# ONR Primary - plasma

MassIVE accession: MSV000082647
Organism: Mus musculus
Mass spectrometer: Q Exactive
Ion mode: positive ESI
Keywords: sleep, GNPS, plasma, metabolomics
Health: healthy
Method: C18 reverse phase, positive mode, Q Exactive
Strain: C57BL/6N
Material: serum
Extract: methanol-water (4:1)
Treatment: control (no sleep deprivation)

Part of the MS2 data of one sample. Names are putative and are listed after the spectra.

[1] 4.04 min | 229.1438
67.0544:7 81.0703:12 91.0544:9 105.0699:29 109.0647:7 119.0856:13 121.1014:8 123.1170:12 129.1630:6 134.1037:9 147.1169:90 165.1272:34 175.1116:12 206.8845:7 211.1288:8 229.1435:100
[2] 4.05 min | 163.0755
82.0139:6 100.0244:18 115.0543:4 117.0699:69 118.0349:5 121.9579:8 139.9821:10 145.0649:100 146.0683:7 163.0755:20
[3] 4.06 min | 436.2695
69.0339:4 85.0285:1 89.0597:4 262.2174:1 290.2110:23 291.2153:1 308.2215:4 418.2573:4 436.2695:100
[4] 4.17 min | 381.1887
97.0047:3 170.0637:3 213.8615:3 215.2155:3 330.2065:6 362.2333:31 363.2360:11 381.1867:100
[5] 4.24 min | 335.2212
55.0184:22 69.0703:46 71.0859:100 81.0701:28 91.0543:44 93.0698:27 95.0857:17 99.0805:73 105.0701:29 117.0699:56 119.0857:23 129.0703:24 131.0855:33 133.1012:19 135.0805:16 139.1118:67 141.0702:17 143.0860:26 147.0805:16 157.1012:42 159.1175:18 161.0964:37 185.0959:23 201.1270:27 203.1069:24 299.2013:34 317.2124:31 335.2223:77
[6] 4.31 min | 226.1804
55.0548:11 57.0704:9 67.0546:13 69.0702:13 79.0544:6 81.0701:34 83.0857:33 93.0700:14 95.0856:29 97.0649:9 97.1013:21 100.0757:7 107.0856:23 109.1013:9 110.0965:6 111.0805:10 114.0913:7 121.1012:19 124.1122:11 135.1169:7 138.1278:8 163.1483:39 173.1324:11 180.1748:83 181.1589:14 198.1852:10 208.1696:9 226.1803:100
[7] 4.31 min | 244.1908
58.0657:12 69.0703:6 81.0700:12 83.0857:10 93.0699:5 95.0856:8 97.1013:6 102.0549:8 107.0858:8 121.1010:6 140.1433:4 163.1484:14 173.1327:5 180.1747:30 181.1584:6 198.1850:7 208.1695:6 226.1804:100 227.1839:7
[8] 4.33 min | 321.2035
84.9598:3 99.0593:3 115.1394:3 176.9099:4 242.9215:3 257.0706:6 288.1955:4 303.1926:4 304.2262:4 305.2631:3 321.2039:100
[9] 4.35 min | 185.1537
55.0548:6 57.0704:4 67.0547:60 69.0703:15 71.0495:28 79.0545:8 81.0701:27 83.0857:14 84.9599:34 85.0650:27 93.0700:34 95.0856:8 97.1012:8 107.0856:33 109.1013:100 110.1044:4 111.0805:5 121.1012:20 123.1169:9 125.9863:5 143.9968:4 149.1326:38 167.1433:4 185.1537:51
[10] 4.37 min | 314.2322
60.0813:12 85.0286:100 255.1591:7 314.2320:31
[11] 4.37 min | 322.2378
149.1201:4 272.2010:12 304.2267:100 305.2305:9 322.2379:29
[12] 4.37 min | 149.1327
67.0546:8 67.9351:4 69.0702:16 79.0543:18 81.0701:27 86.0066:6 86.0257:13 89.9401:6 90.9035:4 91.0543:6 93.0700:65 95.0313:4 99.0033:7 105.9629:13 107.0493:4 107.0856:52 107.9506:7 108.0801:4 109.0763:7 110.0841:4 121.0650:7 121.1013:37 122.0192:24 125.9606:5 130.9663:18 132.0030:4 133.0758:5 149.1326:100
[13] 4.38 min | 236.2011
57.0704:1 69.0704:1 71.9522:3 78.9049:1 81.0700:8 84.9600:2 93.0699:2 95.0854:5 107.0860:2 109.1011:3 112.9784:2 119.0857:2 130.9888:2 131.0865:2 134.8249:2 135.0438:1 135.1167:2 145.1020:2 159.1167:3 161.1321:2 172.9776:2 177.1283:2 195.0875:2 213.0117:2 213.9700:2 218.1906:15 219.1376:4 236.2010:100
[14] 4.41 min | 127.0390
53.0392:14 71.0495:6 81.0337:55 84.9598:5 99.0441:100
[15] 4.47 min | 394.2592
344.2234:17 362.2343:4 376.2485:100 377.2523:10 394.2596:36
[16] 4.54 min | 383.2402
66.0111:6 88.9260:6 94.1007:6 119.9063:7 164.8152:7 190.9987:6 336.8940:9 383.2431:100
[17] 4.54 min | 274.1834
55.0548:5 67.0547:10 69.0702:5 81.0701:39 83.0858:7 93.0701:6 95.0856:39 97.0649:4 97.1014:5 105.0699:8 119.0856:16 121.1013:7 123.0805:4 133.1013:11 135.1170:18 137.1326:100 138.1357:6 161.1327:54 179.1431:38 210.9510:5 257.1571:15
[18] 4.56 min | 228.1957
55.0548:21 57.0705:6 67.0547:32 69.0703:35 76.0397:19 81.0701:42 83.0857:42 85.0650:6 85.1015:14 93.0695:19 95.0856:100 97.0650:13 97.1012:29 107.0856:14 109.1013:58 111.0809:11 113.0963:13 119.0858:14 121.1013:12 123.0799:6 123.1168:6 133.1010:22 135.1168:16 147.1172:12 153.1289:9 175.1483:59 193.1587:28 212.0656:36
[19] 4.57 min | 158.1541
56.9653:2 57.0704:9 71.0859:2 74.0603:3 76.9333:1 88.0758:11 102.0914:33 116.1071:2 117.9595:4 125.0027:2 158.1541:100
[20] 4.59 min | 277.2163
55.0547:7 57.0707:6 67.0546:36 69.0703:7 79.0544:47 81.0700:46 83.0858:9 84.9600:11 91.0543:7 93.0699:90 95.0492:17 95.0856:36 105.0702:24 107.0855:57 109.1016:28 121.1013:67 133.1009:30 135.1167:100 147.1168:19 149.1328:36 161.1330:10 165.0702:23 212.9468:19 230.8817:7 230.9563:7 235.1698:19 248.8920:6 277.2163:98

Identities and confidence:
1 (229.1438): C12H20O4, [M+H]+: FA 12:2;O2 or an isomer (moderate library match). Class: fatty acid.
Fragment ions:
  229.1435: C12H21O4+ precursor
  175.1116: C12H15O+ (loss of 3 H2O)
  165.1272: C11H17O+ (loss of CH2O2 + H2O)
  147.1169: C11H15+ (loss of CH6O4)
  123.1170: C9H15+ (loss of C3H6O4)
  121.1014: C9H13+ (loss of C3H8O4)
  119.0856: C9H11+ (loss of C3H10O4)
  109.0647: C7H9O+ (loss of C5H12O3)
  105.0699: C8H9+ (loss of C4H12O4)
  91.0544: C7H7+ (loss of C5H14O4)
  81.0703: C6H9+ (loss of C6H12O4)
  67.0544: C5H7+ (loss of C7H14O4)
2 (163.0755): Ion C10H11O2+, likely [M+H]+ of C10H10O2; structure open.
Fragment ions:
  163.0755: C10H11O2+ precursor
  145.0649: C10H9O+ (loss of H2O)
  117.0699: C9H9+ (loss of CH2O2)
  115.0543: C9H7+ (loss of CH4O2)
3 (436.2695): Ion formula C24H38NO6+; adduct and structure open.
Fragment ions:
  436.2695: C24H38NO6+ precursor
  418.2573: C24H36NO5+ (loss of H2O)
  308.2215: C18H30NO3+ (loss of C6H8O3)
  290.2110: C18H28NO2+ (loss of C6H10O4)
  262.2174: C17H28NO+ (loss of C7H10O5)
  85.0285: C4H5O2+
  69.0339: C4H5O+
4 (381.1887): Unassigned.
5 (335.2212): Ion formula C20H31O4+; adduct and structure open.
Fragment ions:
  335.2223: C20H31O4+ precursor
  317.2124: C20H29O3+ (loss of H2O)
  299.2013: C20H27O2+ (loss of 2 H2O)
  203.1069: C13H15O2+ (loss of C7H16O2)
  201.1270: C14H17O+ (loss of C6H14O3)
  161.0964: C11H13O+ (loss of C9H18O3)
  159.1175: C12H15+ (loss of C8H16O4)
  157.1012: C12H13+ (loss of C8H18O4)
  147.0805: C10H11O+ (loss of C10H20O3)
  143.0860: C11H11+ (loss of C9H20O4)
  141.0702: C11H9+ (loss of C9H22O4)
  139.1118: C9H15O+ (loss of C11H16O3)
  135.0805: C9H11O+
  133.1012: C10H13+
  131.0855: C10H11+
  129.0703: C10H9+
  119.0857: C9H11+
  117.0699: C9H9+
  105.0701: C8H9+
  99.0805: C6H11O+
  95.0857: C7H11+
  93.0698: C7H9+
  91.0543: C7H7+
  81.0701: C6H9+
  71.0859: C5H11+
  69.0703: C5H9+
  55.0184: C3H3O+
6 (226.1804): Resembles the [M+H-H2O]+ spectrum of FA 13:1;O2 (m/z 227.1642); the precursor differs by +HN -O. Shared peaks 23, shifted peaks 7. Ion formula C13H24NO2+. Suggests O replaced by NH (such as acid to amide). Treat the relationship as a lead only. Co-elutes with 7, which gives this ion as a fragment: possibly formed in the source.
Fragment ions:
  226.1803: C13H24NO2+ precursor
  181.1589: C12H21O+ (loss of CH3NO)
  180.1748: C12H22N+ (loss of CH2O2)
  163.1483: C12H19+ (loss of CH5NO2)
  138.1278: C9H16N+ (loss of C4H8O2)
  135.1169: C10H15+ (loss of C3H9NO2)
  124.1122: C8H14N+ (loss of C5H10O2)
  121.1012: C9H13+ (loss of C4H11NO2)
  114.0913: C6H12NO+ (loss of C7H12O)
  111.0805: C7H11O+ (loss of C6H13NO)
  110.0965: C7H12N+ (loss of C6H12O2)
  109.1013: C8H13+ (loss of C5H11NO2)
  107.0856: C8H11+ (loss of C5H13NO2)
  100.0757: C5H10NO+ (loss of C8H14O)
  97.1013: C7H13+ (loss of C6H11NO2)
  97.0649: C6H9O+ (loss of C7H15NO)
  95.0856: C7H11+ (loss of C6H13NO2)
  93.0700: C7H9+ (loss of C6H15NO2)
  83.0857: C6H11+ (loss of C7H13NO2)
  81.0701: C6H9+ (loss of C7H15NO2)
  79.0544: C6H7+ (loss of C7H17NO2)
  69.0702: C5H9+ (loss of C8H15NO2)
  67.0546: C5H7+ (loss of C8H17NO2)
  57.0704: C4H9+ (loss of C9H15NO2)
  55.0548: C4H7+ (loss of C9H17NO2)
7 (244.1908): Ion C13H26NO3+, likely [M+H]+ of C13H25NO3; structure open. Likely class: Fatty Acyls.
Candidates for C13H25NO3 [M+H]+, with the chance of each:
  0.21 13-amino-13-oxotridecanoic acid, NC(=O)CCCCCCCCCCCC(=O)O (in silico)
  0.79 not listed
Fragment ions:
  226.1804: C13H24NO2+ (loss of H2O)
  208.1695: C13H22NO+ (loss of 2 H2O)
  198.1850: C12H24NO+ (loss of CH2O2)
  181.1584: C12H21O+ (loss of CH5NO2)
  180.1747: C12H22N+ (loss of CH2O2 + H2O)
  173.1327: C13H17+ (loss of H9NO3)
  163.1484: C12H19+ (loss of CH7NO3)
  140.1433: C9H18N+ (loss of C4H8O3)
  121.1010: C9H13+ (loss of C4H13NO3)
  107.0858: C8H11+ (loss of C5H15NO3)
  102.0549: C4H8NO2+ (loss of C9H18O)
  97.1013: C7H13+ (loss of C6H13NO3)
  95.0856: C7H11+ (loss of C6H15NO3)
  93.0699: C7H9+ (loss of C6H17NO3)
  83.0857: C6H11+ (loss of C7H15NO3)
  81.0700: C6H9+ (loss of C7H17NO3)
  69.0703: C5H9+ (loss of C8H17NO3)
  58.0657: C3H8N+ (loss of C10H18O3)
8 (321.2035): No confident match or formula.
9 (185.1537): Ion formula C11H21O2+; adduct and structure open.
Candidates, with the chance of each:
  0.11 undecane-2,10-dione, CC(=O)CCCCCCCC(C)=O as [M+H]+
  0.04 4,6-dihydroxy-9-methyldecan-2-one, CC(=O)CC(O)CC(O)CCC(C)C as [M+H-H2O]+
  0.85 not listed
Fragment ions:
  185.1537: C11H21O2+ precursor
  167.1433: C11H19O+ (loss of H2O)
  149.1326: C11H17+ (loss of 2 H2O)
  123.1169: C9H15+ (loss of C2H6O2)
  121.1012: C9H13+ (loss of C2H8O2)
  111.0805: C7H11O+ (loss of C4H10O)
  109.1013: C8H13+ (loss of C3H8O2)
  107.0856: C8H11+ (loss of C3H10O2)
  97.1012: C7H13+ (loss of C4H8O2)
  95.0856: C7H11+ (loss of C4H10O2)
  93.0700: C7H9+ (loss of C4H12O2)
  85.0650: C5H9O+ (loss of C6H12O)
  83.0857: C6H11+ (loss of C5H10O2)
  81.0701: C6H9+ (loss of C5H12O2)
  79.0545: C6H7+ (loss of C5H14O2)
  71.0495: C4H7O+ (loss of C7H14O)
  69.0703: C5H9+ (loss of C6H12O2)
  67.0547: C5H7+ (loss of C6H14O2)
  57.0704: C4H9+ (loss of C7H12O2)
  55.0548: C4H7+ (loss of C7H14O2)
10 (314.2322): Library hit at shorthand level: CAR 10:1 | C17H32NO4 | [M]+. The chain is known only by its carbons and double bonds. Class: acylcarnitine.
Fragment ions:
  314.2320: C17H32NO4+ precursor
  255.1591: C14H23O4+ (loss of C3H9N)
  85.0286: C4H5O2+
  60.0813: C3H10N+
11 (322.2378): Ion C19H32NO3+, likely [M+H]+ of C19H31NO3; structure open.
Fragment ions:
  322.2379: C19H32NO3+ precursor
  304.2267: C19H30NO2+ (loss of H2O)
  272.2010: C18H26NO+ (loss of CH6O2)
12 (149.1327): Ion formula C11H17+; adduct and structure open.
Fragment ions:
  149.1326: C11H17+ precursor
  121.1013: C9H13+ (loss of C2H4)
  107.0856: C8H11+ (loss of C3H6)
  93.0700: C7H9+ (loss of C4H8)
  91.0543: C7H7+ (loss of C4H10)
  81.0701: C6H9+ (loss of C5H8)
  79.0543: C6H7+ (loss of C5H10)
  69.0702: C5H9+ (loss of C6H8)
  67.0546: C5H7+ (loss of C6H10)
13 (236.2011): Ion formula C15H26NO+; adduct and structure open.
Fragment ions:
  236.2010: C15H26NO+ precursor
  218.1906: C15H24N+ (loss of H2O)
  177.1283: C12H17O+ (loss of C3H9N)
  161.1321: C12H17+ (loss of C3H9NO)
  159.1167: C12H15+ (loss of C3H11NO)
  135.1167: C10H15+ (loss of C5H11NO)
  119.0857: C9H11+ (loss of C6H15NO)
  109.1011: C8H13+ (loss of C7H13NO)
  107.0860: C8H11+ (loss of C7H15NO)
  95.0854: C7H11+ (loss of C8H15NO)
  93.0699: C7H9+ (loss of C8H17NO)
  81.0700: C6H9+ (loss of C9H17NO)
  69.0704: C5H9+ (loss of C10H17NO)
  57.0704: C4H9+ (loss of C11H17NO)
14 (127.0390): Ion formula C6H7O3+; adduct and structure open.
Fragment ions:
  99.0441: C5H7O2+ (loss of CO)
  81.0337: C5H5O+ (loss of CH2O2)
  71.0495: C4H7O+ (loss of C2O2)
  53.0392: C4H5+ (loss of C2H2O3)
15 (394.2592): Ion C22H36NO5+, likely [M+H]+ of C22H35NO5; structure open. Likely class: Prenol lipids.
Fragment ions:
  394.2596: C22H36NO5+ precursor
  376.2485: C22H34NO4+ (loss of H2O)
  362.2343: C21H32NO4+ (loss of CH4O)
  344.2234: C21H30NO3+ (loss of CH6O2)
16 (383.2402): Unknown.
17 (274.1834): Ion formula C14H28NO2S+; adduct and structure open.
Fragment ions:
  257.1571: C14H25O2S+ (loss of NH3)
  179.1431: C12H19O+ (loss of C2H9NOS)
  161.1327: C12H17+ (loss of C2H11NO2S)
  137.1326: C10H17+ (loss of C4H11NO2S)
  135.1170: C10H15+ (loss of C4H13NO2S)
  133.1013: C10H13+ (loss of C4H15NO2S)
  123.0805: C8H11O+ (loss of C6H17NOS)
  121.1013: C9H13+ (loss of C5H15NO2S)
  119.0856: C9H11+ (loss of C5H17NO2S)
  105.0699: C8H9+ (loss of C6H19NO2S)
  97.1014: C7H13+ (loss of C7H15NO2S)
  97.0649: C6H9O+ (loss of C8H19NOS)
  95.0856: C7H11+ (loss of C7H17NO2S)
  93.0701: C7H9+ (loss of C7H19NO2S)
  83.0858: C6H11+ (loss of C8H17NO2S)
  81.0701: C6H9+ (loss of C8H19NO2S)
  69.0702: C5H9+
  67.0547: C5H7+
  55.0548: C4H7+
18 (228.1957): Ion formula C13H26NO2+; adduct and structure open. Likely class: Fatty Acyls.
Fragment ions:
  193.1587: C13H21O+ (loss of H2O + NH3)
  175.1483: C13H19+ (loss of 2 H2O + NH3)
  147.1172: C11H15+ (loss of C2H11NO2)
  135.1168: C10H15+ (loss of C3H11NO2)
  133.1010: C10H13+ (loss of C3H13NO2)
  123.1168: C9H15+ (loss of C4H11NO2)
  123.0799: C8H11O+ (loss of C5H15NO)
  121.1013: C9H13+ (loss of C4H13NO2)
  119.0858: C9H11+ (loss of C4H15NO2)
  113.0963: C7H13O+ (loss of C6H13NO)
  111.0809: C7H11O+ (loss of C6H15NO)
  109.1013: C8H13+ (loss of C5H13NO2)
  107.0856: C8H11+ (loss of C5H15NO2)
  97.1012: C7H13+ (loss of C6H13NO2)
  97.0650: C6H9O+ (loss of C7H17NO)
  95.0856: C7H11+ (loss of C6H15NO2)
  93.0695: C7H9+ (loss of C6H17NO2)
  85.1015: C6H13+ (loss of C7H13NO2)
  85.0650: C5H9O+ (loss of C8H17NO)
  83.0857: C6H11+ (loss of C7H15NO2)
  81.0701: C6H9+ (loss of C7H17NO2)
  76.0397: C2H6NO2+ (loss of C11H20)
  69.0703: C5H9+ (loss of C8H17NO2)
  67.0547: C5H7+ (loss of C8H19NO2)
  57.0705: C4H9+ (loss of C9H17NO2)
  55.0548: C4H7+ (loss of C9H19NO2)
19 (158.1541): Ion C9H20NO+, likely [M+H]+ of C9H19NO; structure open.
Fragment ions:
  158.1541: C9H20NO+ precursor
  116.1071: C6H14NO+ (loss of C3H6)
  102.0914: C5H12NO+ (loss of C4H8)
  88.0758: C4H10NO+ (loss of C5H10)
  74.0603: C3H8NO+ (loss of C6H12)
  71.0859: C5H11+ (loss of C4H9NO)
  57.0704: C4H9+ (loss of C5H11NO)
20 (277.2163): Ion formula C18H29O2+; adduct and structure open. Likely class: Fatty Acyls.
Fragment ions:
  277.2163: C18H29O2+ precursor
  235.1698: C15H23O2+ (loss of C3H6)
  161.1330: C12H17+ (loss of C6H12O2)
  149.1328: C11H17+ (loss of C7H12O2)
  147.1168: C11H15+ (loss of C7H14O2)
  135.1167: C10H15+ (loss of C8H14O2)
  133.1009: C10H13+ (loss of C8H16O2)
  121.1013: C9H13+ (loss of C9H16O2)
  109.1016: C8H13+ (loss of C10H16O2)
  107.0855: C8H11+ (loss of C10H18O2)
  105.0702: C8H9+ (loss of C10H20O2)
  95.0856: C7H11+ (loss of C11H18O2)
  95.0492: C6H7O+ (loss of C12H22O)
  93.0699: C7H9+ (loss of C11H20O2)
  91.0543: C7H7+ (loss of C11H22O2)
  83.0858: C6H11+ (loss of C12H18O2)
  81.0700: C6H9+ (loss of C12H20O2)
  79.0544: C6H7+ (loss of C12H22O2)
  69.0703: C5H9+
  67.0546: C5H7+
  57.0707: C4H9+
  55.0547: C4H7+
